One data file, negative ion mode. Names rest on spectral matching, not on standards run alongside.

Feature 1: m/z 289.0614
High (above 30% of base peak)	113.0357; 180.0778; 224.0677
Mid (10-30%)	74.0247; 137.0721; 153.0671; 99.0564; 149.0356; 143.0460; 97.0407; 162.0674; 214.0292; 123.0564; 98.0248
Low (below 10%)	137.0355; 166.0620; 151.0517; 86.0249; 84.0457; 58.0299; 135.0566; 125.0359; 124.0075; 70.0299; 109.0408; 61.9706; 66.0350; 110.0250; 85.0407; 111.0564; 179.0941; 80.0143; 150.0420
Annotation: Composition C9H13N4O5S-; not identified further. Likely class: Carboxylic acids and derivatives. Confidence 0.99. RT 5.7 min. Collision energy 77.
Peaks: m/z 58.0299 C2H4NO-; m/z 74.0247 C2H4NO2-; m/z 84.0457 C4H6NO-; m/z 86.0249 C3H4NO2-; m/z 97.0407 C4H5N2O-; m/z 98.0248 C4H4NO2-; m/z 99.0564 C4H7N2O-; m/z 113.0357 C4H5N2O2-; m/z 123.0564 C6H7N2O-; m/z 137.0355 C6H5N2O2-; m/z 137.0721 C7H9N2O-; m/z 143.0460 C5H7N2O3-; m/z 149.0356 C7H5N2O2-; m/z 151.0517 C7H7N2O2-; m/z 153.0671 C7H9N2O2-; m/z 162.0674 C8H8N3O-; m/z 166.0620 C7H8N3O2-; m/z 180.0778 C8H10N3O2-; m/z 214.0292 C7H8N3O3S- (C2H5NO2 lost); m/z 224.0677 C9H10N3O4- (H3NOS lost)

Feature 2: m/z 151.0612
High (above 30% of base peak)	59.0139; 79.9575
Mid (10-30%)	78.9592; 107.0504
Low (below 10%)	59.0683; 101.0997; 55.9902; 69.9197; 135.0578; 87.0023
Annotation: Composition C5H11O5-; not identified further. Confidence 1.00. RT 5.7 min. Collision energy 77.
Peaks: m/z 59.0139 C2H3O2- (C3H8O3 lost)

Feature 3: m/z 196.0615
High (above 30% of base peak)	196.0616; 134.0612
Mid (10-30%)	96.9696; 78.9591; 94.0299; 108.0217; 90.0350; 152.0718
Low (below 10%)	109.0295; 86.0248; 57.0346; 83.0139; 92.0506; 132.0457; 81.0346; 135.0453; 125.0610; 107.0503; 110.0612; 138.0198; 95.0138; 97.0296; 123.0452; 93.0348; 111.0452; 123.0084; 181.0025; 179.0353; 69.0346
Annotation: Likely formula C9H11NO4 ([M-H]-, ion C9H10NO4-). Confidence 0.99. RT 5.7 min. Collision energy 77.
Peaks: m/z 57.0346 C3H5O-; m/z 81.0346 C5H5O-; m/z 83.0139 C4H3O2-; m/z 86.0248 C3H4NO2-; m/z 90.0350 C6H4N-; m/z 92.0506 C6H6N-; m/z 94.0299 C5H4NO-; m/z 107.0503 C7H7O- (C2H3NO3 lost); m/z 108.0217 C6H4O2-•; m/z 109.0295 C6H5O2- (C3H5NO2 lost); m/z 110.0612 C6H8NO- (C3H2O3 lost); m/z 125.0610 C7H9O2- (C2HNO2 lost); m/z 132.0457 C8H6NO- (CH2O2 + H2O lost); m/z 134.0612 C8H8NO- (CH2O3 lost); m/z 135.0453 C8H7O2- (CH3NO2 lost); m/z 152.0718 C8H10NO2- (CO2 lost); m/z 196.0616 C9H10NO4- precursor
Possible structures for C9H11NO4 [M-H]- (probability): O=C1C=CC2(O)CC(C(=O)O)NC2C1 0.14; 3-aminotricyclo[2.2.1.02,6]heptane-1,3-dicarboxylic acid, NC1(C(=O)O)C2CC3C1C3(C(=O)O)C2 0.05; 6-aminotricyclo[3.2.0.01,3]heptane-4,6-dicarboxylic acid, NC1(C(=O)O)CC23CC2C(C(=O)O)C13 0.03; other 0.78

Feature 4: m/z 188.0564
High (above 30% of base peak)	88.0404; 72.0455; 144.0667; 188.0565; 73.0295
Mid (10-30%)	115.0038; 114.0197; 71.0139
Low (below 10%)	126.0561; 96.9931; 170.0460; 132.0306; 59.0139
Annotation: Composition C7H10NO5-; not identified further. Likely class: Carboxylic acids and derivatives. Confidence 1.00. RT 6.8 min. Collision energy 77.
Peaks: m/z 71.0139 C3H3O2-; m/z 72.0455 C3H6NO-; m/z 73.0295 C3H5O2-; m/z 88.0404 C3H6NO2-; m/z 96.9931 C4HO3- (C3H9NO2 lost); m/z 114.0197 C4H4NO3- (C3H6O2 lost); m/z 115.0038 C4H3O4- (C3H7NO lost); m/z 126.0561 C6H8NO2- (CH2O3 lost); m/z 144.0667 C6H10NO3- (CO2 lost); m/z 170.0460 C7H8NO4- (H2O lost); m/z 188.0565 C7H10NO5- precursor

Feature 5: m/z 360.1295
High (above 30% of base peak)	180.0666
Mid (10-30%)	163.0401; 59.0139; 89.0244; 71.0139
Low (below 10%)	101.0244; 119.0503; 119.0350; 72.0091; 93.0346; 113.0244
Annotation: Ion C15H22NO9-; neutral C15H23NO9, RDBE 5; structure open. RT 5.7 min. Collision energy 77.
Peaks: m/z 59.0139 C2H3O2-; m/z 71.0139 C3H3O2-; m/z 72.0091 C2H2NO2-; m/z 89.0244 C3H5O3-; m/z 93.0346 C6H5O-; m/z 101.0244 C4H5O3-; m/z 113.0244 C5H5O3-; m/z 119.0350 C4H7O4-; m/z 119.0503 C8H7O-; m/z 163.0401 C9H7O3-; m/z 180.0666 C9H10NO3-

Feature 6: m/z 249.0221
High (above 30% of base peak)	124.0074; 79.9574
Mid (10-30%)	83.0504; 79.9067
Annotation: Composition C4H13N2O6S2-; not identified further. Another ion of the same compound would help confirm this. Confidence 0.97. RT 5.7 min. Collision energy 77.
Peaks: m/z 124.0074 C2H6NO3S-

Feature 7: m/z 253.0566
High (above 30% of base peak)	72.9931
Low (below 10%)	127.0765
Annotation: Composition C8H13O9-; not identified further. Confidence 0.98. RT 5.8 min. Collision energy 77.
Peaks: m/z 72.9931 C2HO3-
Possible structures (probability): [(2S,3S,4R)-2,3,4,5-tetrahydroxypentyl] 2-oxoacetate, O=CC(=O)OCC(O)C(O)C(O)CO as [M+HCOO]- 0.10; O=C(O)C(O)OC1C(CO)OC(O)C(O)C1O as [M-H]- 0.05; other 0.85

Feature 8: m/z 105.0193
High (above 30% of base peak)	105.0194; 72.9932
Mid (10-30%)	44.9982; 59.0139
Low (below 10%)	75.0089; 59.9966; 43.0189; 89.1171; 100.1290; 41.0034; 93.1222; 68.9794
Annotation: Composition C3H5O4-; not identified further. Likely class: Organooxygen compounds. Confidence 1.00. RT 5.7 min. Collision energy 77.
Peaks: m/z 44.9982 CHO2- (C2H4O2 lost); m/z 59.0139 C2H3O2- (CH2O2 lost); m/z 72.9932 C2HO3- (CH4O lost); m/z 75.0089 C2H3O3- (CH2O lost); m/z 105.0194 C3H5O4- precursor

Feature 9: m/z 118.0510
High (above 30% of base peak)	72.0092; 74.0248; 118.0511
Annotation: Composition C4H8NO3-; not identified further. Confidence 1.00. RT 6.5 min. Collision energy 77.
Peaks: m/z 72.0092 C2H2NO2- (C2H6O lost); m/z 74.0248 C2H4NO2- (C2H4O lost); m/z 118.0511 C4H8NO3- precursor

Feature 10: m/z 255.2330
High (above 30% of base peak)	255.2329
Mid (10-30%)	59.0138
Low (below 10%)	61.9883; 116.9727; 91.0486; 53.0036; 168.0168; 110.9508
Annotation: Composition C16H31O2-; not identified further. Confidence 0.95. RT 5.9 min. Collision energy 77.
Peaks: m/z 53.0036 C3HO-; m/z 59.0138 C2H3O2-; m/z 255.2329 C16H31O2- precursor

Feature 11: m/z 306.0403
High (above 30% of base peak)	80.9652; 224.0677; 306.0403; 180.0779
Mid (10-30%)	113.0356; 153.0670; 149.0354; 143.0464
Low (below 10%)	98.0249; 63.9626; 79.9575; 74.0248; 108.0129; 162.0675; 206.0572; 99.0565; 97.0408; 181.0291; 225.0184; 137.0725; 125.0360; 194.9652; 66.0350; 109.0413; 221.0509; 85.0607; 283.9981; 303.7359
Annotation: Composition C9H12N3O7S-; not identified further. Likely class: Carboxylic acids and derivatives. Confidence 0.97. RT 6.3 min. Collision energy 77.
Peaks: m/z 74.0248 C2H4NO2-; m/z 80.9652 HO3S-; m/z 97.0408 C4H5N2O-; m/z 98.0249 C4H4NO2-; m/z 99.0565 C4H7N2O-; m/z 108.0129 C2H6NO2S-; m/z 113.0356 C4H5N2O2-; m/z 143.0464 C5H7N2O3-; m/z 149.0354 C7H5N2O2-; m/z 153.0670 C7H9N2O2-; m/z 162.0675 C8H8N3O-; m/z 180.0779 C8H10N3O2-; m/z 181.0291 C4H9N2O4S-; m/z 206.0572 C9H8N3O3- (H4O4S lost); m/z 224.0677 C9H10N3O4- (H2O3S lost); m/z 306.0403 C9H12N3O7S- precursor

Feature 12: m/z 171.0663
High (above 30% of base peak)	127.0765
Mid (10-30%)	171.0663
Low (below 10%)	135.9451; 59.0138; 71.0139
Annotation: Likely formula C8H12O4 ([M-H]-, ion C8H11O4-). Confidence 0.99. RT 5.8 min. Collision energy 77.
Peaks: m/z 127.0765 C7H11O2- (CO2 lost); m/z 171.0663 C8H11O4- precursor

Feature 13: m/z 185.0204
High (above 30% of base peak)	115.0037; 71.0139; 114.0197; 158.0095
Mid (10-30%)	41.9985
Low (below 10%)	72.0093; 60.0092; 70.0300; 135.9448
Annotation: Likely formula C6H6N2O5 ([M-H]-, ion C6H5N2O5-). Likely class: Carboxylic acids and derivatives. Confidence 0.99. RT 6.4 min. Collision energy 77.
Peaks: m/z 41.9985 CNO-; m/z 60.0092 CH2NO2-; m/z 70.0300 C3H4NO-; m/z 71.0139 C3H3O2-; m/z 72.0093 C2H2NO2-; m/z 114.0197 C4H4NO3- (C2HNO2 lost); m/z 115.0037 C4H3O4- (C2H2N2O lost); m/z 158.0095 C5H4NO5- (HCN lost)
Possible structures for C6H6N2O5 [M-H]- (probability): N#CC(=O)NC(CC(=O)O)C(=O)O (in silico) 0.20; [C-]#[N+]C(=O)NC(CC(=O)O)C(=O)O (in silico) 0.03; other 0.77

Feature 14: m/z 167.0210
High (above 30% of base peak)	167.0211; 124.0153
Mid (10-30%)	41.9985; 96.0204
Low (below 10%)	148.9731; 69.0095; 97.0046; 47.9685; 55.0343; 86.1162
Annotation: [M-H]-, C5H4N4O3, c12nc(O)nc(O)c1nc(O)[nH]2, Uric acid [level 2]. Class: Organoheterocyclic compounds > Imidazopyrimidines. RT 6.1 min. Collision energy 77.
Peaks: m/z 41.9985 CNO-; m/z 69.0095 C2HN2O- (C3H2N2O2 lost); m/z 96.0204 C3H2N3O- (C2HNO2 lost); m/z 97.0046 C3HN2O2- (C2H2N2O lost); m/z 124.0153 C4H2N3O2- (HNCO lost); m/z 167.0211 C5H3N4O3- precursor

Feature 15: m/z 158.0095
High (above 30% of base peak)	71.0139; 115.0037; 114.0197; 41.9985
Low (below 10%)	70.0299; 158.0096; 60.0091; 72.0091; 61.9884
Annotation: Composition C5H4NO5-; not identified further. Likely class: Carboxylic acids and derivatives. Confidence 1.00. RT 6.4 min. Collision energy 77.
Peaks: m/z 41.9985 CNO-; m/z 60.0091 CH2NO2- (C4H2O3 lost); m/z 70.0299 C3H4NO- (C2O4 lost); m/z 71.0139 C3H3O2- (C2HNO3 lost); m/z 72.0091 C2H2NO2- (C3H2O3 lost); m/z 114.0197 C4H4NO3- (CO2 lost); m/z 115.0037 C4H3O4- (HNCO lost); m/z 158.0096 C5H4NO5- precursor

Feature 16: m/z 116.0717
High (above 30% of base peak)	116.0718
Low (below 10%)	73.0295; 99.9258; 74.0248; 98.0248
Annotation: Likely formula C5H11NO2 ([M-H]-, ion C5H10NO2-). Likely class: Carboxylic acids and derivatives. Confidence 0.98. RT 5.7 min. Collision energy 77.
Peaks: m/z 73.0295 C3H5O2- (C2H5N lost); m/z 74.0248 C2H4NO2- (C3H6 lost); m/z 116.0718 C5H10NO2- precursor
Possible structures for C5H11NO2 [M-H]- (probability): VALINE, CC(C)C(N)C(=O)O 0.10; other 0.90

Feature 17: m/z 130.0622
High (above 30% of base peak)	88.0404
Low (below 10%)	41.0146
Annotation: Likely formula C4H9N3O2 ([M-H]-, ion C4H8N3O2-). Likely class: Carboxylic acids and derivatives. Confidence 0.99. RT 6.4 min. Collision energy 77.
Peaks: m/z 88.0404 C3H6NO2- (CH2N2 lost)
Possible structures for C4H9N3O2 [M-H]- (probability): Creatine, CN(CC(=O)O)C(=N)N 0.42; 2-carbamimidamidopropanoic acid, CC(NC(=N)N)C(=O)O 0.08; other 0.50

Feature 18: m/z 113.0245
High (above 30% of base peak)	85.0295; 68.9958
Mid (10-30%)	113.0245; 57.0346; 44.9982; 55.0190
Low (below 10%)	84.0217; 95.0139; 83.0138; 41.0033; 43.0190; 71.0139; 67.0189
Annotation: Likely formula C5H6O3 ([M-H]-, ion C5H5O3-). Confidence 0.98. RT 5.8 min. Collision energy 77.
Peaks: m/z 44.9982 CHO2- (C4H4O lost); m/z 55.0190 C3H3O- (C2H2O2 lost); m/z 57.0346 C3H5O- (C2O2 lost); m/z 85.0295 C4H5O2- (CO lost); m/z 95.0139 C5H3O2- (H2O lost); m/z 113.0245 C5H5O3- precursor
Possible structures for C5H6O3 [M-H]- (probability): CC1=C(O)C(=O)CO1 0.37; 2-hydroxypent-2-enedial, O=CCC=C(O)C=O 0.12; 2-hydroxy-5-methylfuran-3-one, CC1=CC(=O)C(O)O1 0.04; other 0.47

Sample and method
Organism: Mus musculus
Mass spectrometer: Thermo orbitrap exploris 240
Treatment: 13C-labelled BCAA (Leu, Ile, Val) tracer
Genotype: control (empty vector)
Time: 6 h
Material: differentiated brown adipocytes
Run details: Cell; chromatography: HILIC; ACQUITY UPLC BEH Amide (100 × 2.1mm, 1.7um)
Project: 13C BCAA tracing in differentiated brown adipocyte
